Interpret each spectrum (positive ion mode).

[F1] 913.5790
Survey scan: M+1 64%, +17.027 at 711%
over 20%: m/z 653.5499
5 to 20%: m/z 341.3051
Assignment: [M+H]+ of PI 40:5, C49H85O13P. RT 7.9 min. CE 22.5.
Assigned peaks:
341.3051 C21H41O3+

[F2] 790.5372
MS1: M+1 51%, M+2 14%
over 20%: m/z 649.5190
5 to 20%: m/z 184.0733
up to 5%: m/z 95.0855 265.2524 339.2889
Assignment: The ion is C45H77NO8P+. RT 8.0 min. CE 22.5.
Assigned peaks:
95.0855 C7H11+
184.0733 C5H15NO4P+
265.2524 C18H33O+
339.2889 C21H39O3+
649.5190 C43H69O4+

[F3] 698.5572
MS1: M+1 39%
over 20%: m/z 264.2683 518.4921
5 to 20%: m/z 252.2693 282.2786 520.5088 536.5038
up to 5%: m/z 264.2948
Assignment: Head-group and chain ions give hexosylceramide: HexCer 18:1;O2/16:1, C40H75NO8, [M+H]+. RT 7.7 min. CE 22.5.
Assigned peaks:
252.2693 C17H34N+
264.2683 C18H34N+
282.2786 C18H36NO+
518.4921 C34H64NO2+
520.5088 C34H66NO2+
536.5038 C34H66NO3+

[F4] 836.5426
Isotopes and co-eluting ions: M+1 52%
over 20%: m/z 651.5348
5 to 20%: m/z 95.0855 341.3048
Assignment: [M+H]+ of PS 40:6, C46H78NO10P (rule-based lipid annotation). Only the total of carbons and double bonds is known. RT 7.8 min. CE 22.5.
Assigned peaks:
95.0855 C7H11+
341.3048 C21H41O3+

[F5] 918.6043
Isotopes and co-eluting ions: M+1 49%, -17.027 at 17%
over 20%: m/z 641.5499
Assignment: Level 3: PI 39:4 | C48H85O13P | [M+NH4]+. RT 7.9 min. CE 22.5.
Assigned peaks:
641.5499 C42H73O4+

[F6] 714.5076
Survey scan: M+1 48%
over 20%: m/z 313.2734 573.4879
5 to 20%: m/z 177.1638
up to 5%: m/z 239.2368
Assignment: [M+H]+ of PE 34:3, C39H72NO8P (rule-based lipid annotation). Sum composition; the individual chains are not resolved. RT 7.9 min. CE 22.5.
Assigned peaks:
177.1638 C13H21+
239.2368 C16H31O+
313.2734 C19H37O3+
573.4879 C37H65O4+

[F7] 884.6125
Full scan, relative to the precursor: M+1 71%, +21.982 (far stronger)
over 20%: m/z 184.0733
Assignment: [M+H]+ of PC 44:9, C52H86NO8P (rule-based lipid annotation). RT 7.9 min. CE 22.5.
Assigned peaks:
184.0733 C5H15NO4P+

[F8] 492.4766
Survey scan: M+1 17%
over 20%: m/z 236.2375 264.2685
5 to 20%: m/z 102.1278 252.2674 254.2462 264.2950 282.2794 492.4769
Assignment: The ion is C32H62NO2+. Class: Sphingolipids. RT 7.8 min. CE 22.5.
Assigned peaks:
102.1278 C6H16N+
236.2375 C16H30N+
252.2674 C17H34N+
264.2685 C18H34N+
282.2794 C18H36NO+
492.4769 C32H62NO2+ precursor

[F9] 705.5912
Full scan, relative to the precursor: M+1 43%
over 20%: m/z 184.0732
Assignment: The ion is C39H82N2O6P+. RT 7.9 min. CE 22.5.
Assigned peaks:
184.0732 C5H15NO4P+

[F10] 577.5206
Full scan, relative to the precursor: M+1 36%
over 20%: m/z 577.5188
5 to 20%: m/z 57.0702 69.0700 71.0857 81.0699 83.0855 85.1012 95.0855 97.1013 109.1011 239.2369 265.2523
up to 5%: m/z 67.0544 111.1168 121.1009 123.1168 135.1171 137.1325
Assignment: The ion is C37H69O4+. RT 8.0 min. CE 22.5.
Assigned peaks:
57.0702 C4H9+
67.0544 C5H7+
69.0700 C5H9+
71.0857 C5H11+
81.0699 C6H9+
83.0855 C6H11+
85.1012 C6H13+
95.0855 C7H11+
97.1013 C7H13+
109.1011 C8H13+
111.1168 C8H15+
121.1009 C9H13+
123.1168 C9H15+
135.1171 C10H15+
137.1325 C10H17+
239.2369 C16H31O+
265.2523 C18H33O+
577.5188 C37H69O4+ precursor

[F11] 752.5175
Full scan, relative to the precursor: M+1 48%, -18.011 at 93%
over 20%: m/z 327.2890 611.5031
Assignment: The ion is C42H75NO8P+. RT 7.9 min. CE 22.5.
Assigned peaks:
327.2890 C20H39O3+
611.5031 C40H67O4+

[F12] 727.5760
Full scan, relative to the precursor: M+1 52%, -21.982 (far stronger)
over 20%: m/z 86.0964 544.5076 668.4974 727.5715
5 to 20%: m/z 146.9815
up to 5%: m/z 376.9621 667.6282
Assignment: Ion C39H81N2NaO6P+, likely [M+Na]+ of C39H81N2O6P; structure open. RT 8.0 min. CE 22.5.
Assigned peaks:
86.0964 C5H12N+
146.9815 C2H5NaO4P+
668.4974 C36H72NNaO6P+ (C3H9N lost)
727.5715 C39H81N2NaO6P+ precursor

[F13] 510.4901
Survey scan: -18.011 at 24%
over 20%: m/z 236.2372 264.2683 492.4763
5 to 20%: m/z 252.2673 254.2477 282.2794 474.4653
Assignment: Level 3: Cer 32:1;O2 | C32H63NO3 | [M+H]+. RT 7.8 min. CE 22.5.
Assigned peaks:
236.2372 C16H30N+
252.2673 C17H34N+
254.2477 C16H32NO+
264.2683 C18H34N+
282.2794 C18H36NO+
474.4653 C32H60NO+ (2 H2O lost)
492.4763 C32H62NO2+ (H2O lost)

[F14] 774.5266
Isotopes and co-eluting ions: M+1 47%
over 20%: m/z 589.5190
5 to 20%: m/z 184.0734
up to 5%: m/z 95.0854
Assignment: PS 35:2, C41H76NO10P, [M+H]+; phosphatidylserine by its class-specific fragments. Sum composition; the individual chains are not resolved. RT 7.7 min. CE 22.5.
Assigned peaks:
95.0854 C7H11+
589.5190 C38H69O4+

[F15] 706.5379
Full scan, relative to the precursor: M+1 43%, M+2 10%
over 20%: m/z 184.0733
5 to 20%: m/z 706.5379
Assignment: [M+H]+ of PC 30:0, C38H76NO8P. RT 7.7 min. CE 22.5.
Assigned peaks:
184.0733 C5H15NO4P+
706.5379 C38H77NO8P+ precursor

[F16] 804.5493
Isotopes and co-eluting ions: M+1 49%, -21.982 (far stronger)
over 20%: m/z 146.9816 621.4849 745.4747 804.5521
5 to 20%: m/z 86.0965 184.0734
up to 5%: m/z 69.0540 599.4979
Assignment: Ion C44H80NNaO8P+, likely [M+Na]+ of C44H80NO8P; structure open. Class: Glycerophospholipids. RT 7.8 min. CE 22.5.
Assigned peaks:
86.0965 C5H12N+
146.9816 C2H5NaO4P+
745.4747 C41H71NaO8P+ (C3H9N lost)
804.5521 C44H80NNaO8P+ precursor

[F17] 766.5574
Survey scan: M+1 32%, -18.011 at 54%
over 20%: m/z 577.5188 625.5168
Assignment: Level 3: PG 34:1 | C40H77O10P | [M+NH4]+. Sum composition; the individual chains are not resolved. RT 7.9 min. CE 22.5.
Assigned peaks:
577.5188 C37H69O4+
625.5168 C34H74O7P+

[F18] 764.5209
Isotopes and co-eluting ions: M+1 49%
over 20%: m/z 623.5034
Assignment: PE 38:6, C43H74NO8P, [M+H]+; phosphatidylethanolamine by its class-specific fragments. RT 7.8 min. CE 22.5.
Assigned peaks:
623.5034 C41H67O4+

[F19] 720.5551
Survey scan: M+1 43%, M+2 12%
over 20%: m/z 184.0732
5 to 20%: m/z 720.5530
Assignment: The ion is C39H79NO8P+. Class: Glycerophospholipids. RT 7.9 min. CE 22.5.
Assigned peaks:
184.0732 C5H15NO4P+
720.5530 C39H79NO8P+ precursor

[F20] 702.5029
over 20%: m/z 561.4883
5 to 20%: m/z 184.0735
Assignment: The ion is C38H73NO8P+. Class: Glycerophospholipids. RT 7.8 min. CE 22.5.
Assigned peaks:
184.0735 C5H15NO4P+
561.4883 C36H65O4+

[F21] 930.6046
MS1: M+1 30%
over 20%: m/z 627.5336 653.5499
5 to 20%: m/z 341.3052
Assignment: Fragments are those of a phosphatidylinositol. Mass fits PI 40:5, C49H85O13P, as [M+NH4]+. Only the total of carbons and double bonds is known. RT 7.9 min. CE 22.5.
Assigned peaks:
341.3052 C21H41O3+
627.5336 C41H71O4+

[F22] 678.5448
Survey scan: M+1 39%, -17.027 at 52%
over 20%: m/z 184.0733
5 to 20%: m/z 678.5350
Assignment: [M+H]+ of PC O-29:0, C37H76NO7P (rule-based lipid annotation). Only the total of carbons and double bonds is known. RT 7.7 min. CE 22.5.
Assigned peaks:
184.0733 C5H15NO4P+
678.5350 C37H77NO7P+ precursor

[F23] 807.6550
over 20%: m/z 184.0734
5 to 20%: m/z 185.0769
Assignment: The ion is C44H92N2O8P+. RT 7.7 min. CE 22.5.
Assigned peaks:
184.0734 C5H15NO4P+

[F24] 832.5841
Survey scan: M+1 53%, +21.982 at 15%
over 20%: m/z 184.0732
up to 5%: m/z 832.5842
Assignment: Ion C48H83NO8P+, likely [M+H]+ of C48H82NO8P; structure open. RT 7.7 min. CE 22.5.
Assigned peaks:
184.0732 C5H15NO4P+
832.5842 C48H83NO8P+ precursor

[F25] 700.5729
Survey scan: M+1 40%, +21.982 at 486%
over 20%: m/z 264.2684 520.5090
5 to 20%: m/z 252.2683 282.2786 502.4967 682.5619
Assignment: Head-group and chain ions give hexosylceramide: HexCer 18:1;O2/16:0, C40H77NO8, [M+H]+. RT 7.9 min. CE 22.5.
Assigned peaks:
252.2683 C17H34N+
264.2684 C18H34N+
282.2786 C18H36NO+
502.4967 C34H64NO+
520.5090 C34H66NO2+
682.5619 C40H76NO7+ (H2O lost)

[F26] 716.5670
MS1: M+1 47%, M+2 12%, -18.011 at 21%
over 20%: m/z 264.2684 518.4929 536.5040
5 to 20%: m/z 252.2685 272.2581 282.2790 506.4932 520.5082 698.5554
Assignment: HexCer 34:1;O3, C40H77NO9, [M+H]+ (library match). Only the total of carbons and double bonds is known. RT 7.7 min. CE 22.5.
Assigned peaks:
252.2685 C17H34N+
264.2684 C18H34N+
272.2581 C16H34NO2+
282.2790 C18H36NO+
506.4932 C33H64NO2+
520.5082 C34H66NO2+
536.5040 C34H66NO3+
698.5554 C40H76NO8+ (H2O lost)

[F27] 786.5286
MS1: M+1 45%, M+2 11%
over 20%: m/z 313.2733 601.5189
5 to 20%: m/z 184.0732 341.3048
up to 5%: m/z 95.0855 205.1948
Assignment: Fragments are those of a phosphatidylserine. Mass fits PS 36:3, C42H76NO10P, as [M+H]+. Sum composition; the individual chains are not resolved. RT 7.7 min. CE 22.5.
Assigned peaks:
95.0855 C7H11+
205.1948 C15H25+
313.2733 C19H37O3+
341.3048 C21H41O3+
601.5189 C39H69O4+

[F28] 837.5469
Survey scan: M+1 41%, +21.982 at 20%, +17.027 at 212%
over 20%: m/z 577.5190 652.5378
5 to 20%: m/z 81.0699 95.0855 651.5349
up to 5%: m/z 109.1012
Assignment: Ion C43H82O13P+, likely [M+H]+ of C43H81O13P; structure open. RT 7.7 min. CE 22.5.
Assigned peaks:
81.0699 C6H9+
95.0855 C7H11+
109.1012 C8H13+
577.5190 C37H69O4+
651.5349 C36H76O7P+

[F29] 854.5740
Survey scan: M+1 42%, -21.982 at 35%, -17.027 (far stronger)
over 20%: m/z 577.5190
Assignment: Fragments are those of a phosphatidylinositol. Mass fits PI 34:1, C43H81O13P, as [M+NH4]+. Only the total of carbons and double bonds is known. RT 7.8 min. CE 22.5.
Assigned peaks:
577.5190 C37H69O4+

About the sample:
Sample origin: Homo sapiens
Acquired on: Thermo Q Exactive Orbitrap
This injection: material: HepG2 cells; treatment: desaturase inhibitor; method: Reversed phase; Acquity CSH C18 (100 x 2.1mm, 1.7um); time: 24 h; strain: HepG2
Dataset: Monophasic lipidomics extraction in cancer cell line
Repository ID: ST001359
